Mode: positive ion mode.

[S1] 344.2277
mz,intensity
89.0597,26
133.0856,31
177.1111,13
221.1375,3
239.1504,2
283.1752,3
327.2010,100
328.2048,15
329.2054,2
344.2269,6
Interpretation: C14H30O8, seen as [M+NH4]+; assigned to heptaethylene glycol, OCCOCCOCCOCCOCCOCCOCCO. Likely class: Organooxygen compounds. Estimated probability 0.97. Elutes at 2.3 min.
Structure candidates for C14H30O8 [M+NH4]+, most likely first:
heptaethylene glycol, OCCOCCOCCOCCOCCOCCOCCO: 0.97
other: 0.03
Peak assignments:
89.0597 C4H9O2+ (piece *CCOCCO)
133.0856 C6H13O3+ (piece *CCOCCOCCO)
177.1111 C8H17O4+ (piece *CCOCCOCCOCCO)
327.2010 C14H31O8+ loss of NH3
344.2269 C14H34NO8+ (precursor)

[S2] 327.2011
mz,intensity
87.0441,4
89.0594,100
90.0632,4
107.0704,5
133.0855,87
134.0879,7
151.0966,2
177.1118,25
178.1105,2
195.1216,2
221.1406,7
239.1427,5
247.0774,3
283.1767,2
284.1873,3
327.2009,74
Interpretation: Composition C14H31O8+; not identified further. Likely class: Organooxygen compounds. Estimated probability 1.00. Elutes at 2.3 min.
Peak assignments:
89.0594 C4H9O2+
107.0704 C4H11O3+
133.0855 C6H13O3+
177.1118 C8H17O4+
327.2009 C14H31O8+ (precursor)

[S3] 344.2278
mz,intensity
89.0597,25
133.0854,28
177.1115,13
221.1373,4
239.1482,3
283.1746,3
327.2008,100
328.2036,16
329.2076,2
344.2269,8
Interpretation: C14H30O8, seen as [M+NH4]+; assigned to heptaethylene glycol, OCCOCCOCCOCCOCCOCCOCCO. Likely class: Organooxygen compounds. Estimated probability 0.97. Elutes at 2.3 min.
Structure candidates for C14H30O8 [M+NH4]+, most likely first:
heptaethylene glycol, OCCOCCOCCOCCOCCOCCOCCO: 0.97
other: 0.03
Peak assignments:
89.0597 C4H9O2+ (piece *CCOCCO)
133.0854 C6H13O3+ (piece *CCOCCOCCO)
177.1115 C8H17O4+ (piece *CCOCCOCCOCCO)
327.2008 C14H31O8+ loss of NH3
344.2269 C14H34NO8+ (precursor)

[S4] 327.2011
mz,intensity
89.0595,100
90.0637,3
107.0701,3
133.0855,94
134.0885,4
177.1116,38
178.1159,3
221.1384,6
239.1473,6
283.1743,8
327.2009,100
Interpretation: Composition C14H31O8+; not identified further. Likely class: Organooxygen compounds. Estimated probability 1.00. Elutes at 2.3 min.
Peak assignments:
89.0595 C4H9O2+
133.0855 C6H13O3+
177.1116 C8H17O4+
221.1384 C10H21O5+
239.1473 C10H23O6+ loss of C4H8O2
283.1743 C12H27O7+ loss of C2H4O
327.2009 C14H31O8+ (precursor)

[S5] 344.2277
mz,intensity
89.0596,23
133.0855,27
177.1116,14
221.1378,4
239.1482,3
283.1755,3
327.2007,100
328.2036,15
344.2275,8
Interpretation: C14H30O8, seen as [M+NH4]+; assigned to heptaethylene glycol, OCCOCCOCCOCCOCCOCCOCCO. Likely class: Organooxygen compounds. Estimated probability 0.97. Elutes at 2.3 min.
Structure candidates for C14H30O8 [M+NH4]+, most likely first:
heptaethylene glycol, OCCOCCOCCOCCOCCOCCOCCO: 0.97
other: 0.03
Peak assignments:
89.0596 C4H9O2+ (piece *CCOCCO)
133.0855 C6H13O3+ (piece *CCOCCOCCO)
177.1116 C8H17O4+ (piece *CCOCCOCCOCCO)
327.2007 C14H31O8+ loss of NH3
344.2275 C14H34NO8+ (precursor)

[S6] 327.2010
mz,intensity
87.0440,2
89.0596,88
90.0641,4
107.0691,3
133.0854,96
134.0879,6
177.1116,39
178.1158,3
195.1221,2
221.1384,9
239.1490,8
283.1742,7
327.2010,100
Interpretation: Composition C14H31O8+; not identified further. Likely class: Organooxygen compounds. Estimated probability 1.00. Elutes at 2.3 min.
Peak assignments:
89.0596 C4H9O2+
133.0854 C6H13O3+
177.1116 C8H17O4+
221.1384 C10H21O5+
239.1490 C10H23O6+ loss of C4H8O2
283.1742 C12H27O7+ loss of C2H4O
327.2010 C14H31O8+ (precursor)

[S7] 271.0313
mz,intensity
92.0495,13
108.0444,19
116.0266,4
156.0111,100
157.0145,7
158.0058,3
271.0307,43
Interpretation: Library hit: sulfamethizole; C9H10N4O2S2; [M+H]+; c1(NS(=O)(=O)c2ccc(N)cc2)nnc(C)s1. Belongs to Benzenoids > Benzene and substituted derivatives. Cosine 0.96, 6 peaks. Elutes at 2.4 min.
Peak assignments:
92.0495 C6H6N+ (piece *c1ccc(N)cc1)
108.0444 C6H6NO+
116.0266 C3H6N3S+
156.0111 C6H6NO2S+ (piece *S(=O)(=O)c1ccc(N)cc1)
271.0307 C9H11N4O2S2+ (precursor)

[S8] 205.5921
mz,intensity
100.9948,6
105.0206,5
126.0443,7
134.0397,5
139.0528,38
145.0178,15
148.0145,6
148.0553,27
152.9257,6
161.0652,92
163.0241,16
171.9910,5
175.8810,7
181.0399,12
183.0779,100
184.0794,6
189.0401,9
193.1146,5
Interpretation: No confident match or formula. Elutes at 2.5 min.

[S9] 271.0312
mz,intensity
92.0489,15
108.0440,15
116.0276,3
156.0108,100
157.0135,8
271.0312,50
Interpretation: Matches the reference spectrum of sulfamethizole. Formula C9H10N4O2S2, ion [M+H]+, structure Cc1nnc(NS(=O)(=O)c2ccc(N)cc2)s1. (Benzene and substituted derivatives). Elutes at 2.5 min.
Peak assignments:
92.0489 C6H6N+ (piece *c1ccc(N)cc1)
108.0440 C6H6NO+
116.0276 C3H6N3S+
156.0108 C6H6NO2S+ (piece *S(=O)(=O)c1ccc(N)cc1)
271.0312 C9H11N4O2S2+ (precursor)

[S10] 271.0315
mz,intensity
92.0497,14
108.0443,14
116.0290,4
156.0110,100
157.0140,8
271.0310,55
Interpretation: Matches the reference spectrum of sulfamethizole. Formula C9H10N4O2S2, ion [M+H]+, structure N(c1nnc(C)s1)S(=O)(=O)c1ccc(N)cc1. (Benzenoids > Benzene and substituted derivatives). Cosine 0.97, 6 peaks. Elutes at 2.5 min.
Peak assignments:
92.0497 C6H6N+ (piece *c1ccc(N)cc1)
108.0443 C6H6NO+
156.0110 C6H6NO2S+ (piece *S(=O)(=O)c1ccc(N)cc1)
271.0310 C9H11N4O2S2+ (precursor)

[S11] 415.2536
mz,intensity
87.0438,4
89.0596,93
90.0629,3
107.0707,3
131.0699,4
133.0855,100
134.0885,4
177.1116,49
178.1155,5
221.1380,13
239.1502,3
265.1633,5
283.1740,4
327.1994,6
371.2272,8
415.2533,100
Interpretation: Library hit: Nonaethylene glycol; C18H38O10; [M+H]+; OCCOCCOCCOCCOCCOCCOCCOCCOCCO. Class: Organic oxygen compounds / Organooxygen compounds. Elutes at 2.6 min.
Peak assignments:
87.0438 C4H7O2+
89.0596 C4H9O2+ (piece *CCOCCO)
107.0707 C4H11O3+ (piece *OCCOCCO)
131.0699 C6H11O3+
133.0855 C6H13O3+ (piece *CCOCCOCCO)
177.1116 C8H17O4+ (piece *CCOCCOCCOCCO)
221.1380 C10H21O5+ (piece *CCOCCOCCOCCOCCO)
265.1633 C12H25O6+ (piece *CCOCCOCCOCCOCCOCCO)
283.1740 C12H27O7+ (piece *OCCOCCOCCOCCOCCOCCO)
327.1994 C14H31O8+ (piece *OCCOCCOCCOCCOCCOCCOCCO)
371.2272 C16H35O9+ loss of C2H4O
415.2533 C18H39O10+ (precursor)

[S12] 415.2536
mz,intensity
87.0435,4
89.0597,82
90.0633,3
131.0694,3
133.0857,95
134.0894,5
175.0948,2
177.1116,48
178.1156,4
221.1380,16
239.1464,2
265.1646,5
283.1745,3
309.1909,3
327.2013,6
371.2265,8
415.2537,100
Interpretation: Level 2: Nonaethylene glycol | C18H38O10 | [M+H]+ | O(CCOCCO)CCOCCOCCOCCOCCOCCOCCO. (Organooxygen compounds). Elutes at 2.6 min.
Peak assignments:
87.0435 C4H7O2+
89.0597 C4H9O2+ (piece *CCOCCO)
131.0694 C6H11O3+
133.0857 C6H13O3+ (piece *CCOCCOCCO)
177.1116 C8H17O4+ (piece *CCOCCOCCOCCO)
221.1380 C10H21O5+ (piece *CCOCCOCCOCCOCCO)
265.1646 C12H25O6+ (piece *CCOCCOCCOCCOCCOCCO)
283.1745 C12H27O7+ (piece *OCCOCCOCCOCCOCCOCCO)
309.1909 C14H29O7+ (piece *CCOCCOCCOCCOCCOCCOCCO)
327.2013 C14H31O8+ (piece *OCCOCCOCCOCCOCCOCCOCCO)
371.2265 C16H35O9+ loss of C2H4O
415.2537 C18H39O10+ (precursor)

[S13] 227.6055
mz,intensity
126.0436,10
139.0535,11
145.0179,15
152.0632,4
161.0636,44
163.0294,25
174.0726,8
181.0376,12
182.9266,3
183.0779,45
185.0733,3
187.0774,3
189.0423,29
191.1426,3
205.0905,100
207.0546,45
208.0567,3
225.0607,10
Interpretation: No annotation. Elutes at 2.6 min.

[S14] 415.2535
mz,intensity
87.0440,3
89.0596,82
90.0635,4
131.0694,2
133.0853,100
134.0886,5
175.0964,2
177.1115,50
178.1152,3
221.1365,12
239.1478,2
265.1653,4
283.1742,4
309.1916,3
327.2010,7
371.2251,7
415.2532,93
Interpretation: Nonaethylene glycol, C18H38O10, [M+H]+, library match (level 2). SMILES OCCOCCOCCOCCOCCOCCOCCOCCOCCO. Compound class: Organic oxygen compounds / Organooxygen compounds. Elutes at 2.6 min.
Peak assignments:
87.0440 C4H7O2+
89.0596 C4H9O2+ (piece *CCOCCO)
131.0694 C6H11O3+
133.0853 C6H13O3+ (piece *CCOCCOCCO)
175.0964 C8H15O4+
177.1115 C8H17O4+ (piece *CCOCCOCCOCCO)
221.1365 C10H21O5+ (piece *CCOCCOCCOCCOCCO)
239.1478 C10H23O6+ (piece *OCCOCCOCCOCCOCCO)
265.1653 C12H25O6+ (piece *CCOCCOCCOCCOCCOCCO)
283.1742 C12H27O7+ (piece *OCCOCCOCCOCCOCCOCCO)
309.1916 C14H29O7+ (piece *CCOCCOCCOCCOCCOCCOCCO)
327.2010 C14H31O8+ (piece *OCCOCCOCCOCCOCCOCCOCCO)
371.2251 C16H35O9+ loss of C2H4O
415.2532 C18H39O10+ (precursor)

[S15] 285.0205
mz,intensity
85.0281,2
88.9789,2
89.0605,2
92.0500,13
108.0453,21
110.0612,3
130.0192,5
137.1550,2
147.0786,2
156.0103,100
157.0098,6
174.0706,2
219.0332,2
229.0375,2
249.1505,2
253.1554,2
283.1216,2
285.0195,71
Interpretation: [M+H]+ of Sulfachloropyridazine (C10H9ClN4O2S); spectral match. Nc1ccc(S(=O)(=O)Nc2ccc(Cl)nn2)cc1 Ambiguous: Sulfaclozine (Nc1ccc(S(=O)(=O)Nc2cncc(Cl)n2)cc1) fits too. Belongs to Benzenoids > Benzene and substituted derivatives. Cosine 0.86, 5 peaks. Elutes at 2.7 min.
Peak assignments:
92.0500 C6H6N+
156.0103 C6H6NO2S+
285.0195 C10H10ClN4O2S+ (precursor)

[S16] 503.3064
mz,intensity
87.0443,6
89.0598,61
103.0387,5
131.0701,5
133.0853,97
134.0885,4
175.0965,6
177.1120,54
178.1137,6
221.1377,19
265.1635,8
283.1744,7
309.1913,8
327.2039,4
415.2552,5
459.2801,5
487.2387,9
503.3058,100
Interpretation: [M+H]+ of C22H46O12. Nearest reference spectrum undecaethylene glycol, O(CCO)CCOCCOCCOCCOCCOCCOCCOCCOCCOCCO; the fit is partial, so an isomer is as likely. (Organooxygen compounds). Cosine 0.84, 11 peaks. Elutes at 2.8 min.
Peak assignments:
87.0443 C4H7O2+
89.0598 C4H9O2+
131.0701 C6H11O3+
133.0853 C6H13O3+
175.0965 C8H15O4+
177.1120 C8H17O4+
221.1377 C10H21O5+
265.1635 C12H25O6+
283.1744 C12H27O7+
503.3058 C22H47O12+ (precursor)

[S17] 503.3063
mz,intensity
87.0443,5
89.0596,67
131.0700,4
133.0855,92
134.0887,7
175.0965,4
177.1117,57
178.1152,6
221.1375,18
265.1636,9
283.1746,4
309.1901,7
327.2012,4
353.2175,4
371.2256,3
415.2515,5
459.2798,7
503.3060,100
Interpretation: C22H46O12, seen as [M+H]+. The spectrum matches undecaethylene glycol, OCCOCCOCCOCCOCCOCCOCCOCCOCCOCCOCCO (MSI level 2). Class: Organic oxygen compounds > Organooxygen compounds. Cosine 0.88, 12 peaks. Elutes at 2.8 min.
Peak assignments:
87.0443 C4H7O2+
89.0596 C4H9O2+ (piece *CCOCCO)
131.0700 C6H11O3+
133.0855 C6H13O3+ (piece *CCOCCOCCO)
175.0965 C8H15O4+
177.1117 C8H17O4+ (piece *CCOCCOCCOCCO)
221.1375 C10H21O5+ (piece *CCOCCOCCOCCOCCO)
265.1636 C12H25O6+ (piece *CCOCCOCCOCCOCCOCCO)
283.1746 C12H27O7+ (piece *OCCOCCOCCOCCOCCOCCO)
327.2012 C14H31O8+ (piece *OCCOCCOCCOCCOCCOCCOCCO)
503.3060 C22H47O12+ (precursor)

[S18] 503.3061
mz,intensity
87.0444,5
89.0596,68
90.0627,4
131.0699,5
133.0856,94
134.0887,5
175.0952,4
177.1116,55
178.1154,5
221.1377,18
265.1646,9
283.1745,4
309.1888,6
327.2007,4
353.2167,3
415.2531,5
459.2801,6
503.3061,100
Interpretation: C22H46O12, seen as [M+H]+. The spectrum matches undecaethylene glycol, OCCOCCOCCOCCOCCOCCOCCOCCOCCOCCOCCO (MSI level 2). Belongs to Organic oxygen compounds > Organooxygen compounds. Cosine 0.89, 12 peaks. Elutes at 2.8 min.
Peak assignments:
87.0444 C4H7O2+
89.0596 C4H9O2+ (piece *CCOCCO)
131.0699 C6H11O3+
133.0856 C6H13O3+ (piece *CCOCCOCCO)
175.0952 C8H15O4+
177.1116 C8H17O4+ (piece *CCOCCOCCOCCO)
221.1377 C10H21O5+ (piece *CCOCCOCCOCCOCCO)
265.1646 C12H25O6+ (piece *CCOCCOCCOCCOCCOCCO)
283.1745 C12H27O7+ (piece *OCCOCCOCCOCCOCCOCCO)
327.2007 C14H31O8+ (piece *OCCOCCOCCOCCOCCOCCOCCO)
503.3061 C22H47O12+ (precursor)

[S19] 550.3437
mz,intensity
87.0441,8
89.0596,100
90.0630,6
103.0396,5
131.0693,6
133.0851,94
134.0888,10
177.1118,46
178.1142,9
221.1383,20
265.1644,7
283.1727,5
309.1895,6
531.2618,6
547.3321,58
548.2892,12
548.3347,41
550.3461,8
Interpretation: Likely formula C23H48O13 ([M+NH4]+, ion C23H52NO13+). Likely class: Organooxygen compounds. Estimated probability 0.99. Elutes at 2.8 min.
Structure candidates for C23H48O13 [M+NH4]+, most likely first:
OCCOCCOCCOCCOCCOCCOCCOCCOCCOCCOCCOCO (in silico): 0.06
OCCOCCOCCOCCOCCOCCOCCOCCOCCOCCOCC(O)CO (in silico): 0.05
other: 0.89
Peak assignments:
87.0441 C4H7O2+
89.0596 C4H9O2+
103.0396 C4H7O3+
131.0693 C6H11O3+
133.0851 C6H13O3+
177.1118 C8H17O4+
221.1383 C10H21O5+
265.1644 C12H25O6+
283.1727 C12H27O7+
550.3461 C23H52NO13+ (precursor)

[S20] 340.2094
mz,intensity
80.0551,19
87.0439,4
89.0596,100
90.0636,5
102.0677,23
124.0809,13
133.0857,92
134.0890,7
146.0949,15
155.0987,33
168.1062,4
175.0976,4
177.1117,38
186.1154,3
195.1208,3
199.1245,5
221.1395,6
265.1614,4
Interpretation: No annotation. Elutes at 3.1 min.

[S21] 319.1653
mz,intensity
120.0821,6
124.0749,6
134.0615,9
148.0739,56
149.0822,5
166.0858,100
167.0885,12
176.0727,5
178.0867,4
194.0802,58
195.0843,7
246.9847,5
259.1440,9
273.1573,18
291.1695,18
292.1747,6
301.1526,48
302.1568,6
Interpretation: Likely formula C17H22N2O4 ([M+H]+, ion C17H23N2O4+). Estimated probability 0.95. Elutes at 3.3 min.
Peak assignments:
124.0749 C7H10NO+
166.0858 C9H12NO2+
178.0867 C10H12NO2+
194.0802 C10H12NO3+
259.1440 C15H19N2O2+ loss of C2H4O2
291.1695 C16H23N2O3+ loss of CO
301.1526 C17H21N2O3+ loss of H2O

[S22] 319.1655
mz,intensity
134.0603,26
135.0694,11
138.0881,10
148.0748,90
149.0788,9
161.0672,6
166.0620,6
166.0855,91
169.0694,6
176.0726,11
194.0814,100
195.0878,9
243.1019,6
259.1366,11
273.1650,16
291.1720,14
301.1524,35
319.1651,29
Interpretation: Likely formula C17H22N2O4 ([M+H]+, ion C17H23N2O4+). Estimated probability 0.91. Elutes at 3.3 min.
Peak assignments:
134.0603 C8H8NO+
148.0748 C9H10NO+
166.0855 C9H12NO2+
194.0814 C10H12NO3+
243.1019 C15H15O3+ loss of C2H8N2O
301.1524 C17H21N2O3+ loss of H2O
319.1651 C17H23N2O4+ (precursor)

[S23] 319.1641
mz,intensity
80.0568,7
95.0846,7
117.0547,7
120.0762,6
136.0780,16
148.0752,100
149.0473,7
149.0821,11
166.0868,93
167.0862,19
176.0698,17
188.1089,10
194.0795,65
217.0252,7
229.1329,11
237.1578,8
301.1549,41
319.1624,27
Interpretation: Composition C17H23N2O4+; not identified further. Estimated probability 0.98. Elutes at 3.4 min.
Peak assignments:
95.0846 C7H11+
117.0547 C5H9O3+
148.0752 C9H10NO+
166.0868 C9H12NO2+
167.0862 C13H11+
176.0698 C10H10NO2+
194.0795 C10H12NO3+
229.1329 C14H17N2O+ loss of C3H6O3
237.1578 C13H21N2O2+ loss of C4H2O2
301.1549 C17H21N2O3+ loss of H2O
319.1624 C17H23N2O4+ (precursor)

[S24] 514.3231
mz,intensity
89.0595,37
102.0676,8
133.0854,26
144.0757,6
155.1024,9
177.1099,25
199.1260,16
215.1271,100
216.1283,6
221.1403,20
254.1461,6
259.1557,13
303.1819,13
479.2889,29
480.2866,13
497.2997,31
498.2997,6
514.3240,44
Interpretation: Likely formula C23H44O11 ([M+NH4]+, ion C23H48NO11+). Estimated probability 0.92. Elutes at 3.8 min.
Structure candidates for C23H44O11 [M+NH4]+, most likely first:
O=C(O)CCCCCCCC(=O)OCCOCCOCCOCCOCCOCCOCCO (in silico): 0.20
other: 0.80
Peak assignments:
89.0595 C4H9O2+
133.0854 C6H13O3+
215.1271 C11H19O4+
221.1403 C13H19NO2+•
259.1557 C16H21NO2+•
514.3240 C23H48NO11+ (precursor)

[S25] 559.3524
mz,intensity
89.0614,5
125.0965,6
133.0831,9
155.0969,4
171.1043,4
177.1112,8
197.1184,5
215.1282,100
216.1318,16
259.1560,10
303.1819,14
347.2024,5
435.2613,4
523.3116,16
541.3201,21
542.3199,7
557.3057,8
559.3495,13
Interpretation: Unknown. Elutes at 3.8 min.

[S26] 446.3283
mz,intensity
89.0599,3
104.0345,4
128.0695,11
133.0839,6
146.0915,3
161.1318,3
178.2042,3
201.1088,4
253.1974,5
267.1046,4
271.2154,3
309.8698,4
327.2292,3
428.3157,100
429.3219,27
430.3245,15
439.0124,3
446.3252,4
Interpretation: Composition C27H44NO4+; not identified further. Likely class: Steroids and steroid derivatives. Estimated probability 1.00. Elutes at 3.9 min.
Peak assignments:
104.0345 C3H6NO3+
128.0695 C6H10NO2+
428.3157 C27H42NO3+ loss of H2O
446.3252 C27H44NO4+ (precursor)

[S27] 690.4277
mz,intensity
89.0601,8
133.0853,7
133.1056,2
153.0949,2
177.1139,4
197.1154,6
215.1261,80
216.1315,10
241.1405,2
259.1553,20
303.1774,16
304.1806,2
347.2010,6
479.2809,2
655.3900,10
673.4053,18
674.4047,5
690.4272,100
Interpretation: Composition C31H64NO15+; not identified further. Estimated probability 0.95. Elutes at 3.9 min.
Peak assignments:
89.0601 C4H9O2+
133.0853 C6H13O3+
215.1261 C11H19O4+
259.1553 C16H21NO2+•
347.2010 C24H27O2+
655.3900 C31H59O14+ loss of H2O + NH3
690.4272 C31H64NO15+ (precursor)

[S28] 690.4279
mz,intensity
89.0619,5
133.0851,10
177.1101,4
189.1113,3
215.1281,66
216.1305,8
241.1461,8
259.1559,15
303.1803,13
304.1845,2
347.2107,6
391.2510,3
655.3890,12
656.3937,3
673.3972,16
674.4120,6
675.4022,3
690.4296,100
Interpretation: Composition C31H64NO15+; not identified further. Estimated probability 0.95. Elutes at 3.9 min.
Peak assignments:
133.0851 C6H13O3+
189.1113 C9H17O4+
215.1281 C11H19O4+
241.1461 C16H19NO+•
259.1559 C16H21NO2+•
303.1803 C15H27O6+
655.3890 C31H59O14+ loss of H2O + NH3
673.3972 C31H61O15+ loss of NH3
690.4296 C31H64NO15+ (precursor)

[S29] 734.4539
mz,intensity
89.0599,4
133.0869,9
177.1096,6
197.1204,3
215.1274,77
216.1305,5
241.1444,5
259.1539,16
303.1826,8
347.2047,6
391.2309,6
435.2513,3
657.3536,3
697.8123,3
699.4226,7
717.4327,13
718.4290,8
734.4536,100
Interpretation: Likely formula C33H64O16 ([M+NH4]+, ion C33H68NO16+). Estimated probability 0.91. Elutes at 4.0 min.
Structure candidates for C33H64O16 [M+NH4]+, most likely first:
O=C(O)CCCCCCCC(=O)OCCOCCOCCOCCOCCOCCOCCOCCOCCOCCOCCOCCO (in silico): 0.19
other: 0.81
Peak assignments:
89.0599 C4H9O2+
215.1274 C11H19O4+
241.1444 C13H21O4+
259.1539 C13H23O5+
347.2047 C17H31O7+
391.2309 C19H35O8+
734.4536 C33H68NO16+ (precursor)

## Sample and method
Sample origin: Homo sapiens
Acquired on: maXis
Study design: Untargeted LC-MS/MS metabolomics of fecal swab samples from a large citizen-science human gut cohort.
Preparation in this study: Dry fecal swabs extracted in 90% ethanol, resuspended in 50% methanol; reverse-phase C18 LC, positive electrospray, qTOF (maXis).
Clinical group: healthy
Extract: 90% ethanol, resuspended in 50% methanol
Material: feces
Title: AmericanGut3K dataset
MassIVE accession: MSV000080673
